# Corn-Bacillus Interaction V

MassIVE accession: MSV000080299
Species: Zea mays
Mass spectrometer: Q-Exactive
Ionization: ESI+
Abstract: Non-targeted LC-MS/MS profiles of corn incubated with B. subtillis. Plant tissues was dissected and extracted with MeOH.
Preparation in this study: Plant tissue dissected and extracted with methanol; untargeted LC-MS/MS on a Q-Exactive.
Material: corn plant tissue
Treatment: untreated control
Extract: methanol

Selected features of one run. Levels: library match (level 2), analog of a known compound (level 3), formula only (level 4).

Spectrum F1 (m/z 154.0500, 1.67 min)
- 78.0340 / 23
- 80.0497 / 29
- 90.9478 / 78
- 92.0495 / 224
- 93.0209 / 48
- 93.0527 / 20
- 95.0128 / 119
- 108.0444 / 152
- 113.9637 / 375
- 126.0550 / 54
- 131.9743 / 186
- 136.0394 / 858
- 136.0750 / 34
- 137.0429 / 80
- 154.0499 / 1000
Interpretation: C7H8NO3+; most likely C7H7NO3 as [M+H]+. No structure assigned. Estimated probability 0.97.
Fragment ions: 154.0499 C7H8NO3+ (precursor); 136.0394 C7H6NO2+ loss of H2O; 126.0550 C6H8NO2+ loss of CO; 108.0444 C6H6NO+ loss of CH2O2; 95.0128 C5H3O2+ loss of C2H5NO; 92.0495 C6H6N+ loss of CH2O3

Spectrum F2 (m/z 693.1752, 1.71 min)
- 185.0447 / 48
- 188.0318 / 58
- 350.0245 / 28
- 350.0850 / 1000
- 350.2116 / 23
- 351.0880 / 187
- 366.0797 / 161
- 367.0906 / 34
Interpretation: Level 4: C23H37N2O20P | [M+H]+.
Fragment ions: 366.0797 C9H21NO12P+; 350.0850 C9H21NO11P+; 188.0318 C3H11NO6P+; 185.0447 C8H9O5+

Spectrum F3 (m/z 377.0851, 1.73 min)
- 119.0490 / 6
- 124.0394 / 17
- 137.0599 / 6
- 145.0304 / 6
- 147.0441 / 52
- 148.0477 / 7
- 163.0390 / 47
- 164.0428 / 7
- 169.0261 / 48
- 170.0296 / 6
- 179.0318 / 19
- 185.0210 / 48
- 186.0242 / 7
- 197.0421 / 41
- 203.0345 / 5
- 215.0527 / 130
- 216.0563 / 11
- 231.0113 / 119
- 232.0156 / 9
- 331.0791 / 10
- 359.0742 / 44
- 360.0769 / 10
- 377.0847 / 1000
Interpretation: Tentative: Chlorogenic Acid (C16H18O9, [M+Na]+), O=C(C=Cc1ccc(O)c(O)c1)OC1CC(O)(C(=O)O)CC(O)C1O, or a close isomer. The spectrum does not separate it from Cryptochlorogenic acid (O=C(C=Cc1ccc(O)c(O)c1)OC1C(O)CC(O)(C(=O)O)CC1O). Compound class: Organooxygen compounds.
Fragment ions: 377.0847 C16H18NaO9+ (precursor); 359.0742 C16H16NaO8+ loss of H2O; 331.0791 C15H16NaO7+ loss of CH2O2; 215.0527 C7H12NaO6+ loss of C9H6O3; 203.0345 C11H7O4+ loss of C5H11NaO5; 197.0421 C7H10NaO5+ loss of C9H8O4; 185.0210 C9H6NaO3+ loss of C7H12O6; 179.0318 C7H8NaO4+ loss of C9H10O5; 163.0390 C9H7O3+

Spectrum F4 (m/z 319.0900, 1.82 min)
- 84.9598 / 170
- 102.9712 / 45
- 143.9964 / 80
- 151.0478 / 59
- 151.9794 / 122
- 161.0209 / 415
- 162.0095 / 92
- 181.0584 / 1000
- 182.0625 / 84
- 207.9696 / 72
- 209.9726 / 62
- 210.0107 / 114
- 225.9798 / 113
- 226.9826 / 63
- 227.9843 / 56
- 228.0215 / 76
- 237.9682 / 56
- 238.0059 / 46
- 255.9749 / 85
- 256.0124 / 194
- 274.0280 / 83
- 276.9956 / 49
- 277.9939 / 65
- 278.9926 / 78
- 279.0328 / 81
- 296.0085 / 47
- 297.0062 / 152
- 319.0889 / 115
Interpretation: C13H16N2NaO6+; most likely C13H16N2O6 as [M+Na]+. No structure assigned. Estimated probability 0.90.
Fragment ions: 319.0889 C13H16N2NaO6+ (precursor); 181.0584 C6H10N2NaO3+ loss of C7H6O3; 161.0209 C7H6NaO3+ loss of C6H10N2O3; 151.0478 C5H8N2NaO2+ loss of C8H8O4

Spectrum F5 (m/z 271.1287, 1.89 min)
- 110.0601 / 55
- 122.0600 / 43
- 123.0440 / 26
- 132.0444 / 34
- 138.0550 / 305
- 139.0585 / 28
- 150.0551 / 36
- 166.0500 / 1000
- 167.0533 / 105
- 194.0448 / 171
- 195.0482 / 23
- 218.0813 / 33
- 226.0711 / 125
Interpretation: Best ion formula, uncertain: C12H19N2O5+. Estimated probability 0.52.
Fragment ions: 226.0711 C10H12NO5+ loss of C2H7N; 194.0448 C9H8NO4+ loss of C3H11NO; 166.0500 C8H8NO3+ loss of C4H11NO2; 138.0550 C7H8NO2+ loss of C5H11NO3; 122.0600 C7H8NO+ loss of C5H11NO4; 110.0601 C6H8NO+ loss of C6H11NO4
Candidates for C12H15NO5 [M+NH4]+, with the chance of each: CCOC1Oc2cc(OC)ccc2N(OC)C1=O (in silico), p=0.11; none of these, p=0.89

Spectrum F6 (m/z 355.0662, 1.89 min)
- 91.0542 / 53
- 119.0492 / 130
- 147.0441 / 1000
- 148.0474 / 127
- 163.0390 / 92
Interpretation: C15H15O10+; most likely C15H14O10 as [M+H]+. No structure assigned. Estimated probability 0.97.
Fragment ions: 163.0390 C9H7O3+ loss of C6H8O7; 147.0441 C9H7O2+; 119.0492 C8H7O+; 91.0542 C7H7+
Candidates for C15H14O10 [M+H]+, with the chance of each: O=C(O)CC(O)(C(=O)O)C(OC(=O)C=Cc1ccc(O)cc1)C(=O)O, p=0.48; none of these, p=0.52

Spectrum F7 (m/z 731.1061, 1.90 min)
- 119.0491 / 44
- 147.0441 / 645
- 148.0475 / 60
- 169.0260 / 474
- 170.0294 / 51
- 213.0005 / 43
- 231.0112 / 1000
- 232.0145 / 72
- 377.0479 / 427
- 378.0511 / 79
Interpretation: Ion formula C30H28NaO20+; adduct and structure open. Estimated probability 0.95.
Fragment ions: 377.0479 C15H14NaO10+; 231.0112 C6H8NaO8+; 213.0005 C6H6NaO7+; 169.0260 C9H6NaO2+; 147.0441 C9H7O2+; 119.0491 C8H7O+
Candidates for C15H14O10 [2M+Na]+, with the chance of each: O=C(O)CC(O)(C(=O)O)C(OC(=O)C=Cc1ccc(O)cc1)C(=O)O, p=0.23; none of these, p=0.77

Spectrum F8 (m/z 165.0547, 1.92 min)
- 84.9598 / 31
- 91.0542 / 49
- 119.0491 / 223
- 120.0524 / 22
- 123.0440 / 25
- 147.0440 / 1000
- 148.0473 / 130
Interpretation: [M+H]+ of p-coumaric acid (C9H8O3); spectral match. O=C(O)C=Cc1ccc(O)cc1. Compound class: Phenylpropanoids and polyketides / Cinnamic acids and derivatives.
Fragment ions: 147.0440 C9H7O2+ coumaroyl acylium; 123.0440 C7H7O2+ loss of C2H2O; 119.0491 C8H7O+ loss of CH2O2; 91.0542 C7H7+ benzyl/tropylium

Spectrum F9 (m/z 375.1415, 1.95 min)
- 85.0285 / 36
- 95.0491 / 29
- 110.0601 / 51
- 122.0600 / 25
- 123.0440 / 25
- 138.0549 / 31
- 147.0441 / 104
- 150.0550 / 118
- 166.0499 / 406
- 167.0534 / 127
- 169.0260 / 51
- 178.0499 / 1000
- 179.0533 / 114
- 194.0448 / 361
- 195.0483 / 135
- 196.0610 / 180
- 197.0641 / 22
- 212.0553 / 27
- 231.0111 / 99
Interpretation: C15H23N2O9+; most likely C15H19NO9 as [M+NH4]+. No structure assigned. Estimated probability 0.95.
Fragment ions: 196.0610 C9H10NO4+ loss of C6H13NO5; 194.0448 C9H8NO4+ loss of C6H15NO5; 178.0499 C9H8NO3+ loss of C6H15NO6; 166.0499 C8H8NO3+; 150.0550 C8H8NO2+; 147.0441 C9H7O2+; 110.0601 C6H8NO+
Candidates for C15H19NO9 [M+NH4]+, with the chance of each: HMBOA + O-Hex, COc1ccc2c(c1)OC(OC1OC(CO)C(O)C(O)C1O)C(=O)N2, p=0.40; COc1ccc2c(c1)OC(C1OC(CO)C(O)C(O)C1O)C(=O)N2O, p=0.03; none of these, p=0.57

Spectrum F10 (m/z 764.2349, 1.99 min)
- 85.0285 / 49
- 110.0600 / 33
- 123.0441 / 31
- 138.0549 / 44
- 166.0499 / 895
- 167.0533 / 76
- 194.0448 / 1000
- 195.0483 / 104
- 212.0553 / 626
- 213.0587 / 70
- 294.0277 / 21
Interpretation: No annotation.

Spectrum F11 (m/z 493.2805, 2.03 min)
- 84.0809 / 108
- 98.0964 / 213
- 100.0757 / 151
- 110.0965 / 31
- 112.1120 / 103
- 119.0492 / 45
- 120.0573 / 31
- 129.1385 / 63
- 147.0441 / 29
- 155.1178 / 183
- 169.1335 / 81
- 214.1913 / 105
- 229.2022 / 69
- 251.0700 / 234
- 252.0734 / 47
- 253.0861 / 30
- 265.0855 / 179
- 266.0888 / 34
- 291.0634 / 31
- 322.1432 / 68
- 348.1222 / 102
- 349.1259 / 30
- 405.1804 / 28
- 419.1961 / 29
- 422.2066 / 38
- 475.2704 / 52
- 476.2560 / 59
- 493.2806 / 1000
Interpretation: C28H37N4O4+; most likely C28H36N4O4 as [M+H]+. No structure assigned. Estimated probability 0.99.
Fragment ions: 493.2806 C28H37N4O4+ (precursor); 476.2560 C28H34N3O4+ loss of NH3; 475.2704 C28H35N4O3+ loss of H2O; 422.2066 C24H28N3O4+ loss of C4H9N; 419.1961 C25H27N2O4+ loss of C3H10N2; 405.1804 C24H25N2O4+ loss of C4H12N2; 348.1222 C21H18NO4+ loss of C7H19N3; 322.1432 C20H20NO3+ loss of C8H17N3O; 291.0634 C16H9N3O3+•; 265.0855 C17H13O3+; 253.0861 C16H13O3+; 251.0700 C16H11O3+; 229.2022 C11H25N4O+; 214.1913 C11H24N3O+; 169.1335 C9H17N2O+; 155.1178 C8H15N2O+; 147.0441 C9H7O2+; 129.1385 C7H17N2+; 120.0573 C8H8O+•; 119.0492 C8H7O+; 112.1120 C7H14N+; 110.0965 C7H12N+; 100.0757 C5H10NO+; 98.0964 C6H12N+; 84.0809 C5H10N+
Candidates for C28H36N4O4 [M+H]+, with the chance of each: O=C1C2c3cc(ccc3OC2c2ccc(O)cc2)C2CC(O)=NCCCN1CCCCNCCCN2, p=0.28; O=C1CC2NCCCNCCCCN(CCCN1)C(=O)C=Cc1ccc(O)c(c1)Oc1ccc2cc1, p=0.17; O=C1CC2NCCCCNCCCN(CCCN1)C(=O)C1c3cc2ccc3OC1c1ccc(O)cc1, p=0.05; O=C1CC2NCCCNCCCCN(CCCN1)C(=O)C1c3c(cccc32)OC1c1ccc(O)cc1, p=0.04; none of these, p=0.46

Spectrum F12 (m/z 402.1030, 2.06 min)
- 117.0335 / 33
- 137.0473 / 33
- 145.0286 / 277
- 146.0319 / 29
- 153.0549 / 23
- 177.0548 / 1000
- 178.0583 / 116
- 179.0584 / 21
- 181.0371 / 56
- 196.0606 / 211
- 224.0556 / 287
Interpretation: Ion formula C16H20NO11+; adduct and structure open. Estimated probability 0.96.
Fragment ions: 224.0556 C10H10NO5+ loss of C6H10O6; 196.0606 C9H10NO4+; 177.0548 C10H9O3+; 145.0286 C9H5O2+

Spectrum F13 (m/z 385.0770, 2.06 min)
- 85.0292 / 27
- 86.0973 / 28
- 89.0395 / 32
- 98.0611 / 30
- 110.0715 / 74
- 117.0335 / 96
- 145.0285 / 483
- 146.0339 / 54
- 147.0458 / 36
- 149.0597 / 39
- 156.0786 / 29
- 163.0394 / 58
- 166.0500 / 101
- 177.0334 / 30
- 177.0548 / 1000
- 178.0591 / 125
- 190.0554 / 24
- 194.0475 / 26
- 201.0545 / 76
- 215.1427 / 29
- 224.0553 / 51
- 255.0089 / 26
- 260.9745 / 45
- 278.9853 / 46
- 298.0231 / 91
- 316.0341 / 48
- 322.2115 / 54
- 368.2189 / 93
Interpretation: Unassigned.

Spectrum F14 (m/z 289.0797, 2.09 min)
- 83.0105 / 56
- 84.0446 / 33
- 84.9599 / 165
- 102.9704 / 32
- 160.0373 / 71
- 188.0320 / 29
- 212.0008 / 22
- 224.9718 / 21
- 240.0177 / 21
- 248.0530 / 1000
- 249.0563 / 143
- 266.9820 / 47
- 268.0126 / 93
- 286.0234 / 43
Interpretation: Unassigned.

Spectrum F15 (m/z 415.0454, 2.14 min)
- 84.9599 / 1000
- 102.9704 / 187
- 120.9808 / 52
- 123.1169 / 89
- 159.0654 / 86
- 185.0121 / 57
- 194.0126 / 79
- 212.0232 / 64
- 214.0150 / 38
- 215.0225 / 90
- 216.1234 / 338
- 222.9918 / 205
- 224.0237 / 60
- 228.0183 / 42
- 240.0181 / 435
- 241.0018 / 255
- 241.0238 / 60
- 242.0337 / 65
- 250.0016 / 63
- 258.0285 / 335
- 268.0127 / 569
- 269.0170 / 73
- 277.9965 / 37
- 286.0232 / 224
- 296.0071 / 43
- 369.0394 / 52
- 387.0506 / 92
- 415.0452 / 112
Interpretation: No annotation.

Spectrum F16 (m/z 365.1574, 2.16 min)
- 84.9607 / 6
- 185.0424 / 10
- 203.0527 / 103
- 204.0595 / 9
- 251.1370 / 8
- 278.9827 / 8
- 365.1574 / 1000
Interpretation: C17H26NaO7+; most likely C17H26O7 as [M+Na]+. No structure assigned. Estimated probability 0.97.
Fragment ions: 365.1574 C17H26NaO7+ (precursor); 203.0527 C6H12NaO6+ loss of C11H14O; 185.0424 C6H10NaO5+ loss of C11H16O2
Candidates for C17H26O7 [M+Na]+, with the chance of each: CC(C)(CCc1ccc(O)cc1)OC1OC(CO)C(O)C(O)C1O, p=0.27; Jasmolone glucoside, CCC=CCC1=C(C)C(OC2OC(CO)C(O)C(O)C2O)CC1=O, p=0.04; none of these, p=0.69

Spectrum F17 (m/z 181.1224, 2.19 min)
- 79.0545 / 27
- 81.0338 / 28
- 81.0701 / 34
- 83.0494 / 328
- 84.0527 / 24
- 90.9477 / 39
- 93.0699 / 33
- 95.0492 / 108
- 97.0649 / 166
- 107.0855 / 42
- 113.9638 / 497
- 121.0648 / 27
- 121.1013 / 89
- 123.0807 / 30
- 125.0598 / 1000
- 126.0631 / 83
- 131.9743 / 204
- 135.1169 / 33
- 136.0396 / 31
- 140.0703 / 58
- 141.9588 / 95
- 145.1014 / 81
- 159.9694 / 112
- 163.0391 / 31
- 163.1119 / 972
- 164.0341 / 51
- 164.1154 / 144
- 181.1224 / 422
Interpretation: C11H17O2+; most likely C11H16O2 as [M+H]+. No structure assigned. Estimated probability 0.92.
Fragment ions: 181.1224 C11H17O2+ (precursor); 163.1119 C11H15O+ loss of H2O; 145.1014 C11H13+ loss of 2 H2O; 125.0598 C7H9O2+ loss of C4H8; 121.1013 C9H13+ loss of C2H4O2; 107.0855 C8H11+ loss of C3H6O2; 97.0649 C6H9O+ loss of C5H8O; 95.0492 C6H7O+ loss of C5H10O; 83.0494 C5H7O+ loss of C6H10O

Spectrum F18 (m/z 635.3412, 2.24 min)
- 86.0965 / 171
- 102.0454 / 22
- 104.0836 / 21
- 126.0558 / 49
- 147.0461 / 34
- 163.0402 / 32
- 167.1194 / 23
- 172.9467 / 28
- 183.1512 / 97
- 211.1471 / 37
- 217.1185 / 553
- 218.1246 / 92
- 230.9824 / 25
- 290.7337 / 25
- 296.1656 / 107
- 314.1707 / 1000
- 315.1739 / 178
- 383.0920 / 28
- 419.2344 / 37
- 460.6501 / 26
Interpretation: C30H47N6O9+; most likely C30H46N6O9 as [M+H]+. No structure assigned. Estimated probability 0.91.
Fragment ions: 314.1707 C14H24N3O5+; 296.1656 C19H22NO2+; 126.0558 C6H8NO2+; 86.0965 C5H12N+
Candidates for C30H46N6O9 [M+H]+, with the chance of each: CC(C)CC(NC(=O)C1CCCN1C(=O)C1CCC(=O)N1)C(=O)N1CCCC1C(=O)N1CCCC1C(=O)NC(C(=O)O)C(C)O (in silico), p=0.13; CCC(C)C(NC(=O)C1CCCN1C(=O)C1CCC(=O)N1)C(=O)N1CCCC1C(=O)N1CCCC1C(=O)NC(C(=O)O)C(C)O (in silico), p=0.03; none of these, p=0.84

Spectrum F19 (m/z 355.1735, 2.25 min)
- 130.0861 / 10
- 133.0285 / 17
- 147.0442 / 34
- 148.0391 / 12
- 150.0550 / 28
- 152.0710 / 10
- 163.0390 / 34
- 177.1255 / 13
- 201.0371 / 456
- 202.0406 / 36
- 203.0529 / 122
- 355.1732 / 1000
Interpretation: C16H28NaO7+; most likely C16H28O7 as [M+Na]+. No structure assigned. Estimated probability 0.96.
Fragment ions: 355.1732 C16H28NaO7+ (precursor); 203.0529 C6H12NaO6+ loss of C10H16O; 201.0371 C6H10NaO6+ loss of C10H18O; 163.0390 C9H7O3+ loss of C7H21NaO4; 147.0442 C9H7O2+

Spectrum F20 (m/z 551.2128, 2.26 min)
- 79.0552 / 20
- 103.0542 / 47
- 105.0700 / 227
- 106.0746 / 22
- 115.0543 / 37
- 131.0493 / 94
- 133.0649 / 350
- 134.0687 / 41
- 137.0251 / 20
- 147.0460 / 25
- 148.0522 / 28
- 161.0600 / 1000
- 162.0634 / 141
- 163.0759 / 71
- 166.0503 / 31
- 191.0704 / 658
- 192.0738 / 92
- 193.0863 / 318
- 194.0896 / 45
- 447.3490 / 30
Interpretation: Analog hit: a known compound | COc1ccc(C(OC2OC(CO)C(O)C(O)C2O)C(CO)Oc2ccc(C=CCO)cc2OC)cc1O | [M+H-H2O]+ | delta +30.0106 | +CH2O. That gives C27H35O12+. The scaffold is a hypothesis.
Fragment ions: 193.0863 C11H13O3+; 191.0704 C11H11O3+; 163.0759 C10H11O2+; 161.0600 C10H9O2+; 133.0649 C9H9O+; 131.0493 C9H7O+; 115.0543 C9H7+; 105.0700 C8H9+; 103.0542 C8H7+; 79.0552 C6H7+

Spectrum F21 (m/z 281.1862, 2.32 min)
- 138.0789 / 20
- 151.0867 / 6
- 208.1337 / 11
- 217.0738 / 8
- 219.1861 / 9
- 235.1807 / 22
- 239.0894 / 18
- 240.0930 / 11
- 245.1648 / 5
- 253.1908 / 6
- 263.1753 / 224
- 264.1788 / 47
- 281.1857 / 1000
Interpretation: C15H25N2O3+; most likely C15H24N2O3 as [M+H]+. No structure assigned. Estimated probability 0.85.
Fragment ions: 281.1857 C15H25N2O3+ (precursor); 263.1753 C15H23N2O2+ loss of H2O; 235.1807 C14H23N2O+ loss of CH2O2; 208.1337 C12H18NO2+ loss of C3H7NO

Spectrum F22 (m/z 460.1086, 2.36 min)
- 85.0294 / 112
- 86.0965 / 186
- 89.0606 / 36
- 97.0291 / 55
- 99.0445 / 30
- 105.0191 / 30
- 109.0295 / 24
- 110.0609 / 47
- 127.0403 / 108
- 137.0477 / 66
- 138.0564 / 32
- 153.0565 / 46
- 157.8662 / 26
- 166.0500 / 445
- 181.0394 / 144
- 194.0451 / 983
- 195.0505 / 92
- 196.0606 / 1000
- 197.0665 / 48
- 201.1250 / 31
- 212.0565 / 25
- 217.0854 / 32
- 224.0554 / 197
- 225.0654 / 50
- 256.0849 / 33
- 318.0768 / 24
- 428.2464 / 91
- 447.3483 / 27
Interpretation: C18H22NO13+; most likely C18H21NO13 as [M+H]+. No structure assigned. Estimated probability 0.97.
Fragment ions: 224.0554 C10H10NO5+; 196.0606 C9H10NO4+; 194.0451 C9H8NO4+; 166.0500 C8H8NO3+; 110.0609 C6H8NO+; 97.0291 C5H5O2+; 86.0965 C5H12N+; 85.0294 C4H5O2+
Candidates for C18H21NO13 [M+H]+, with the chance of each: COc1ccc2c(c1)OC(OC1OC(COC(=O)CC(=O)O)C(O)C(O)C1O)C(=O)N2O (in silico), p=0.13; none of these, p=0.87
